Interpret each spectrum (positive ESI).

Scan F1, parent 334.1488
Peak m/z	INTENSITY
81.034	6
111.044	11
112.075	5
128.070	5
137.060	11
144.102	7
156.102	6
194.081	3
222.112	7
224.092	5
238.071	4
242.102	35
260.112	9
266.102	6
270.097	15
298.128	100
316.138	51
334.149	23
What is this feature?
The ion is C14H24NO8+. It comes off at 0.5 min.
Assigned peaks: m/z 334.149 precursor; m/z 316.138 C14H22NO7+ loss of H2O; m/z 298.128 C14H20NO6+ loss of 2 H2O; m/z 270.097 C12H16NO6+ loss of C2H8O2; m/z 266.102 C13H16NO5+ loss of CH8O3; m/z 260.112 C11H18NO6+ loss of C3H6O2; m/z 242.102 C11H16NO5+ loss of C3H8O3; m/z 238.071 C11H12NO5+ loss of C3H12O3; m/z 224.092 C11H14NO4+; m/z 222.112 C12H16NO3+; m/z 156.102 C8H14NO2+; m/z 144.102 C7H14NO2+; m/z 137.060 C8H9O2+; m/z 128.070 C6H10NO2+; m/z 112.075 C6H10NO+; m/z 111.044 C6H7O2+; m/z 81.034 C5H5O+

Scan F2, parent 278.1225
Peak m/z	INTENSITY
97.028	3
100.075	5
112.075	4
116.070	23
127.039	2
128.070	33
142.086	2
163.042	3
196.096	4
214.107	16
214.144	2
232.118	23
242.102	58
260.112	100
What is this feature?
Ion C11H20NO7+, likely [M+H]+ of C11H19NO7; structure open. It comes off at 0.5 min.
Assigned peaks: m/z 260.112 C11H18NO6+ loss of H2O; m/z 242.102 C11H16NO5+ loss of 2 H2O; m/z 232.118 C10H18NO5+ loss of CH2O2; m/z 214.107 C10H16NO4+ loss of CH2O2 + H2O; m/z 128.070 C6H10NO2+; m/z 116.070 C5H10NO2+; m/z 100.075 C5H10NO+
Ranked candidates for C11H19NO7 [M+H]+: 27% N-(1-Deoxy-1-fructosyl)proline, O=C(O)C1CCCN1CC1(O)OC(CO)C(O)C1O; 16% O=C(O)C1CCCN1CC1(O)OCC(O)C(O)C1O; 4% O=C(OCC1OC(O)C(O)C(O)C1O)C1CCCN1; 4% O=CC(O)C(O)C(O)C(O)CN1CCCC1C(=O)O (in silico); 49% not listed

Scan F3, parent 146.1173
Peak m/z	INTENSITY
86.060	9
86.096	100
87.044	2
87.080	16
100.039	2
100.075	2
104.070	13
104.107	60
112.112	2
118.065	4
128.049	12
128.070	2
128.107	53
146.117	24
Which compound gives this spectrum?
The ion is C7H16NO2+. It comes off at 0.5 min.
Assigned peaks: m/z 146.117 precursor; m/z 128.107 C7H14NO+ loss of H2O; m/z 104.107 C5H14NO+ loss of C2H2O; m/z 104.070 C4H10NO2+ loss of C3H6; m/z 87.080 C5H11O+ loss of C2H5NO; m/z 86.096 C5H12N+ loss of C2H4O2; m/z 86.060 C4H8NO+ loss of C3H8O

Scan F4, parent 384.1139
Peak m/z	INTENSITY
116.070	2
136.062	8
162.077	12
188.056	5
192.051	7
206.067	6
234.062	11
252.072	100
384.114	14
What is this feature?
[M+H]+ of S-N6-succinyladenosine (C14H17N5O8); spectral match. O=C(O)CC(Nc1ncnc2c1ncn2C1OC(CO)C(O)C1O)C(=O)O. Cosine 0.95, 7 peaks. It comes off at 0.5 min.
Assigned peaks: m/z 384.114 precursor; m/z 252.072 C9H10N5O4+; m/z 234.062 C9H8N5O3+; m/z 206.067 C8H8N5O2+; m/z 192.051 C7H6N5O2+; m/z 188.056 C8H6N5O+; m/z 162.077 C7H8N5+; m/z 136.062 C5H6N5+ protonated adenine

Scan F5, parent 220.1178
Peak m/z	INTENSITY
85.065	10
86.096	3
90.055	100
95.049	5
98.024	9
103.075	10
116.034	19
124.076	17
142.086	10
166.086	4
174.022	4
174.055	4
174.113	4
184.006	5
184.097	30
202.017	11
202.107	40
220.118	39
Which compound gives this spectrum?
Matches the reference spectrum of pantothenic acid. Formula C9H17NO5, ion [M+H]+, structure OCC(C)(C)C(O)C(=O)NCCC(=O)O. It comes off at 0.6 min.
Assigned peaks: m/z 220.118 precursor; m/z 202.107 C9H16NO4+ loss of H2O; m/z 184.097 C9H14NO3+ loss of 2 H2O; m/z 174.113 C8H16NO3+ loss of CH2O2; m/z 166.086 C9H12NO2+ loss of 3 H2O; m/z 142.086 C7H12NO2+ loss of C2H6O3; m/z 124.076 C7H10NO+ loss of C2H8O4; m/z 116.034 C4H6NO3+; m/z 103.075 C5H11O2+; m/z 98.024 C4H4NO2+; m/z 95.049 C6H7O+; m/z 90.055 C3H8NO2+; m/z 86.096 C5H12N+; m/z 85.065 C5H9O+

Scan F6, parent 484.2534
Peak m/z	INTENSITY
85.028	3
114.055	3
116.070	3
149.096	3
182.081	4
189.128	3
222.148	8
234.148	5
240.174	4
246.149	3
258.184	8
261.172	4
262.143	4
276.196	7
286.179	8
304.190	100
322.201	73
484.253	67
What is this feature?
The ion is C24H38NO9+. It comes off at 0.6 min.
Assigned peaks: m/z 484.253 precursor; m/z 322.201 C18H28NO4+; m/z 304.190 C18H26NO3+; m/z 286.179 C18H24NO2+; m/z 276.196 C17H26NO2+; m/z 262.143 C15H20NO3+; m/z 258.184 C17H24NO+; m/z 234.148 C14H20NO2+; m/z 222.148 C13H20NO2+; m/z 182.081 C9H12NO3+

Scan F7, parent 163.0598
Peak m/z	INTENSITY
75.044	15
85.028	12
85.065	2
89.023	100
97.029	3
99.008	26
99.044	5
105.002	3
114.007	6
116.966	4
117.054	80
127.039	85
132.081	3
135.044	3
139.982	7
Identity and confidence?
The ion is C6H11O5+. It comes off at 0.6 min.
Assigned peaks: m/z 127.039 C6H7O3+ loss of 2 H2O; m/z 117.054 C5H9O3+ loss of CH2O2; m/z 99.044 C5H7O2+ loss of CH2O2 + H2O; m/z 99.008 C4H3O3+ loss of C2H8O2; m/z 89.023 C3H5O3+ loss of C3H6O2; m/z 85.028 C4H5O2+ loss of C2H6O3; m/z 75.044 C3H7O2+ loss of C3H4O3

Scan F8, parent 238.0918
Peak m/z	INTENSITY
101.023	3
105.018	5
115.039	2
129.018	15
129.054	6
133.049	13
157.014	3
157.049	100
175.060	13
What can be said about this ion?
Ion C8H16NO7+, likely [M+NH4]+ of C8H12O7; structure open. It comes off at 0.6 min.
Assigned peaks: m/z 175.060 C7H11O5+ loss of CH5NO2; m/z 157.049 C7H9O4+ loss of CH7NO3; m/z 133.049 C5H9O4+; m/z 129.054 C6H9O3+; m/z 129.018 C5H5O4+; m/z 105.018 C3H5O4+

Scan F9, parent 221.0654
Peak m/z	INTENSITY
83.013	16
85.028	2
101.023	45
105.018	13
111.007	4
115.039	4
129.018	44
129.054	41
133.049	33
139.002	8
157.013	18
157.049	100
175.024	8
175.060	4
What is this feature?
Ion C8H13O7+, likely [M+H]+ of C8H12O7; structure open. Class: Carboxylic acids and derivatives. It comes off at 0.6 min.
Assigned peaks: m/z 175.024 C6H7O6+ loss of C2H6O; m/z 157.049 C7H9O4+ loss of CH2O2 + H2O; m/z 157.013 C6H5O5+ loss of C2H8O2; m/z 133.049 C5H9O4+ loss of C3H4O3; m/z 129.054 C6H9O3+ loss of C2H4O4; m/z 129.018 C5H5O4+ loss of C3H8O3; m/z 115.039 C5H7O3+; m/z 111.007 C5H3O3+; m/z 105.018 C3H5O4+; m/z 101.023 C4H5O3+; m/z 83.013 C4H3O2+
Ranked candidates for C8H12O7 [M+H]+: 6% 2-(2-ethoxy-2-oxoethyl)-2-hydroxybutanedioic acid, CCOC(=O)CC(O)(CC(=O)O)C(=O)O; 5% CCOC(=O)C1OC(=O)C(O)C(O)C1O; 4% 3-ethoxycarbonyl-2,3-dihydroxy-4-oxopentanoic acid, CCOC(=O)C(O)(C(C)=O)C(O)C(=O)O; 4% 3-ethoxycarbonyl-3-hydroxypentanedioic acid, CCOC(=O)C(O)(CC(=O)O)CC(=O)O; 81% not listed

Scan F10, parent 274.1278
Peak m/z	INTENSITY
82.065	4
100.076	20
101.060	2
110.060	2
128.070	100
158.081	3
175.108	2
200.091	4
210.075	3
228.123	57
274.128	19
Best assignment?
Best ion formula, uncertain: C12H20NO6+. Another ion of the same compound would help confirm this. It comes off at 0.7 min.
Assigned peaks: m/z 274.128 precursor; m/z 228.123 C11H18NO4+ loss of CH2O2; m/z 128.070 C6H10NO2+; m/z 100.076 C5H10NO+; m/z 82.065 C5H8N+

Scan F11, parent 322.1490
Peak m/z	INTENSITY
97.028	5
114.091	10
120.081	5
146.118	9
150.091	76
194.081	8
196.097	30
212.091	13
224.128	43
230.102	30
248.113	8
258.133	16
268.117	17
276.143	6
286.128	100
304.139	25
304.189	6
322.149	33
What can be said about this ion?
Ion C13H24NO8+, likely [M+H]+ of C13H23NO8; structure open. It comes off at 0.9 min.
Assigned peaks: m/z 322.149 precursor; m/z 304.139 C13H22NO7+ loss of H2O; m/z 286.128 C13H20NO6+ loss of 2 H2O; m/z 276.143 C12H22NO6+ loss of CH2O2; m/z 268.117 C13H18NO5+ loss of 3 H2O; m/z 258.133 C12H20NO5+ loss of CH2O2 + H2O; m/z 248.113 C10H18NO6+ loss of C3H6O2; m/z 230.102 C10H16NO5+ loss of C3H8O3; m/z 224.128 C12H18NO3+ loss of CH6O5; m/z 212.091 C10H14NO4+; m/z 196.097 C10H14NO3+; m/z 194.081 C10H12NO3+; m/z 150.091 C9H12NO+; m/z 146.118 C7H16NO2+; m/z 120.081 C8H10N+; m/z 114.091 C6H12NO+; m/z 97.028 C5H5O2+

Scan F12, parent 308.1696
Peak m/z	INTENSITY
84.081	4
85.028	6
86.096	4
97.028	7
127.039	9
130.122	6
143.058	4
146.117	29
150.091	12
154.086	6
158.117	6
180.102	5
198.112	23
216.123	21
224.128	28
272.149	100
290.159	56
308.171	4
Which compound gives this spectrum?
Ion C13H26NO7+, likely [M+H]+ of C13H25NO7; structure open. It comes off at 0.9 min.
Assigned peaks: m/z 308.171 precursor; m/z 290.159 C13H24NO6+ loss of H2O; m/z 272.149 C13H22NO5+ loss of 2 H2O; m/z 224.128 C12H18NO3+ loss of CH8O4; m/z 216.123 C10H18NO4+ loss of C3H8O3; m/z 198.112 C10H16NO3+; m/z 180.102 C10H14NO2+; m/z 158.117 C8H16NO2+; m/z 154.086 C8H12NO2+; m/z 150.091 C9H12NO+; m/z 146.117 C7H16NO2+; m/z 130.122 C7H16NO+; m/z 127.039 C6H7O3+; m/z 97.028 C5H5O2+; m/z 86.096 C5H12N+; m/z 85.028 C4H5O2+; m/z 84.081 C5H10N+

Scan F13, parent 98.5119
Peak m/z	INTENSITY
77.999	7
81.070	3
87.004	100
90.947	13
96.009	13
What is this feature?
Not annotated. It comes off at 0.9 min.

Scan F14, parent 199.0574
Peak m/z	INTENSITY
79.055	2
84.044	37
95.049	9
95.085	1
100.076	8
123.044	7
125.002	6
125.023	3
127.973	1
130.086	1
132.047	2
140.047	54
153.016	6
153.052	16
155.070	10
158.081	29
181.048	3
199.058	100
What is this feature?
Ion C7H12NaO5+, likely [M+Na]+ of C7H12O5; structure open. Another ion of the same compound would help confirm this. It comes off at 1.0 min.
Assigned peaks: m/z 199.058 precursor; m/z 153.052 C6H10NaO3+ loss of CH2O2; m/z 153.016 C5H6NaO4+ loss of C2H6O; m/z 140.047 C7H8O3+•; m/z 125.023 C6H5O3+ loss of CH7NaO2; m/z 123.044 C7H7O2+ loss of H5NaO3; m/z 95.049 C6H7O+

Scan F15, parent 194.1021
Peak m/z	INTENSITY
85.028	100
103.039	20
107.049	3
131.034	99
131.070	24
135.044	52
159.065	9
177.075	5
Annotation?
Ion C7H16NO5+, likely [M+NH4]+ of C7H12O5; structure open. It comes off at 1.0 min.
Assigned peaks: m/z 177.075 C7H13O5+ loss of NH3; m/z 159.065 C7H11O4+ loss of H2O + NH3; m/z 131.070 C6H11O3+ loss of CH5NO2; m/z 131.034 C5H7O4+ loss of C2H9NO; m/z 103.039 C4H7O3+ loss of C3H9NO2; m/z 85.028 C4H5O2+

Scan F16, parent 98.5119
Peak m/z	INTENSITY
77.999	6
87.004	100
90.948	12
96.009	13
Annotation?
Unassigned. It comes off at 1.2 min.

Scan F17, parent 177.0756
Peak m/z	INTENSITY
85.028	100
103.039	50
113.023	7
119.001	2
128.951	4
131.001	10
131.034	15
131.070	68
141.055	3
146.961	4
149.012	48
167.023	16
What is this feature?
Ion C7H13O5+, likely [M+H]+ of C7H12O5; structure open. It comes off at 1.3 min.
Assigned peaks: m/z 131.070 C6H11O3+ loss of CH2O2; m/z 131.034 C5H7O4+ loss of C2H6O; m/z 113.023 C5H5O3+ loss of C2H8O2; m/z 103.039 C4H7O3+ loss of C3H6O2; m/z 85.028 C4H5O2+ loss of C3H8O3

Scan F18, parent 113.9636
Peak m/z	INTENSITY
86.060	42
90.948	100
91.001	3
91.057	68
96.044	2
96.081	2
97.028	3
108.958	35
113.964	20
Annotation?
Not annotated. It comes off at 1.3 min.

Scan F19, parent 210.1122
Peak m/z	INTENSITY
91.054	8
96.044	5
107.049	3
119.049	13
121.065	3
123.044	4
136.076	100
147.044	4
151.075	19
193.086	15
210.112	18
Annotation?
Putatively Tyrosine ethyl ester (C11H15NO3, [M+H]+): C(C)OC(=O)C(N)Cc1ccc(O)cc1. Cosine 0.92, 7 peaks. It comes off at 1.3 min.
Assigned peaks: m/z 210.112 precursor; m/z 193.086 C11H13O3+ loss of NH3; m/z 151.075 C9H11O2+ loss of C2H5NO; m/z 147.044 C9H7O2+ loss of C2H9NO; m/z 136.076 C8H10NO+ tyrosine immonium; m/z 123.044 C7H7O2+ loss of C4H9NO; m/z 121.065 C8H9O+ loss of C3H7NO2; m/z 119.049 C8H7O+ loss of C3H9NO2; m/z 107.049 C7H7O+ hydroxybenzyl; m/z 91.054 C7H7+ benzyl/tropylium

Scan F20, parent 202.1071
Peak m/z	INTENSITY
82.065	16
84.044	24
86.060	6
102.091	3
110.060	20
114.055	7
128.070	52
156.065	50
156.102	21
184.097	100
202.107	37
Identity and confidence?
The ion is C9H16NO4+. Class: Carboxylic acids and derivatives. It comes off at 1.3 min.
Assigned peaks: m/z 202.107 precursor; m/z 184.097 C9H14NO3+ loss of H2O; m/z 156.102 C8H14NO2+ loss of CH2O2; m/z 156.065 C7H10NO3+ loss of C2H6O; m/z 128.070 C6H10NO2+ loss of C3H6O2; m/z 114.055 C5H8NO2+ loss of C4H8O2; m/z 110.060 C6H8NO+ loss of C3H8O3; m/z 86.060 C4H8NO+; m/z 84.044 C4H6NO+; m/z 82.065 C5H8N+

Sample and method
MS platform: Q Exactive
Study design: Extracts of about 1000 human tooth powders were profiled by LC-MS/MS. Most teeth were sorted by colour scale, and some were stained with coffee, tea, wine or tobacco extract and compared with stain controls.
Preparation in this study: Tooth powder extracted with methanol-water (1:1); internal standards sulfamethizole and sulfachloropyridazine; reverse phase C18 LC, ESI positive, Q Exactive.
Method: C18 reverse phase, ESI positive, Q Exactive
Material: wine stain extract
Extract: methanol-water (1:1)
Run type: standard
Project: phase2 1000 teeth
Keywords: Teeth, Stains
Repository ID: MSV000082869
